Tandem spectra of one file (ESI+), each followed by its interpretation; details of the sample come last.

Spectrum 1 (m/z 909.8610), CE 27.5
67.054		23 <C5H7+>
67.969		20
69.070		32 <C5H9+>
71.086		48 <C5H11+>
81.070		27 <C6H9+>
83.086		50 <C6H11+>
90.910		21
91.950		87
95.086		58 <C7H11+>
97.101		34 <C7H13+>
109.102		34 <C8H13+>
111.117		23 <C8H15+>
313.155		25
579.532		26
607.560		69
608.564		100 <C38H74NO4+>
636.595		32 <C40H78NO4+>
719.642		26
Result: Composition C56H113N2O6+; not identified further. This ion alone may not settle the call. (p = 0.91). RT = 21.7 min

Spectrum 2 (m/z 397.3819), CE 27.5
57.070		9 <C4H9+>
67.055		7 <C5H7+>
81.070		14 <C6H9+>
83.086		10 <C6H11+>
85.101		10 <C6H13+>
91.951		25
95.086		16 <C7H11+>
109.102		13 <C8H13+>
111.117		9 <C8H15+>
123.117		7 <C9H15+>
135.117		23 <C10H15+>
147.118		35 <C11H15+>
149.133		13 <C11H17+>
161.133		35 <C12H17+>
161.986		6
163.855		8
175.149		15 <C13H19+>
215.180		15 <C16H23+ (C13H26 lost)>
374.167		7
397.384		100 <C29H49+ precursor>
Result: Composition C29H49+; not identified further. Class: Steroids and steroid derivatives. (p = 0.94). RT = 21.9 min

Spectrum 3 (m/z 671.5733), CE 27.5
57.070		14 <C4H9+>
69.070		15 <C5H9+>
71.086		20 <C5H11+>
81.070		22 <C6H9+>
83.086		19 <C6H11+>
91.953		52
95.086		26 <C7H11+>
97.102		21 <C7H13+>
109.102		20 <C8H13+>
110.105		14
111.117		17 <C8H15+>
121.102		20 <C9H13+>
122.105		14
135.117		22 <C10H15+>
136.121		23
147.117		38 <C11H15+>
148.121		29
149.133		23 <C11H17+>
150.136		15
161.133		38 <C12H17+>
162.137		33
216.184		13
303.231		20
369.353		32
370.356		100
371.359		98
372.362		66
671.571		19 <C45H76NaO2+ precursor>
Result: Lipid CE 18:2 (C45H76O2, [M+Na]+); chains and positions are not fixed. This ion alone may not settle the call. (p = 0.91). RT = 21.9 min

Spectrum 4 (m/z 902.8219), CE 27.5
71.086		32 <C5H11+>
83.086		25 <C6H11+>
91.953		32
95.086		39 <C7H11+>
97.102		22 <C7H13+>
135.118		22
222.267		28
342.310		29
435.681		28
603.535		100 <C39H71O4+>
Result: Ion C57H108NO6+, likely [M+NH4]+ of C57H104O6; structure open. Class: Glycerolipids. (p = 0.93). RT = 22.2 min

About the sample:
Instrument: Thermo Q Exactive Orbitrap
Study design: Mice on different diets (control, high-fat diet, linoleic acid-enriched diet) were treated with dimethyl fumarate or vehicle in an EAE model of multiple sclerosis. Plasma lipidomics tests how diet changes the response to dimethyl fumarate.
Run type: pooled QC
Run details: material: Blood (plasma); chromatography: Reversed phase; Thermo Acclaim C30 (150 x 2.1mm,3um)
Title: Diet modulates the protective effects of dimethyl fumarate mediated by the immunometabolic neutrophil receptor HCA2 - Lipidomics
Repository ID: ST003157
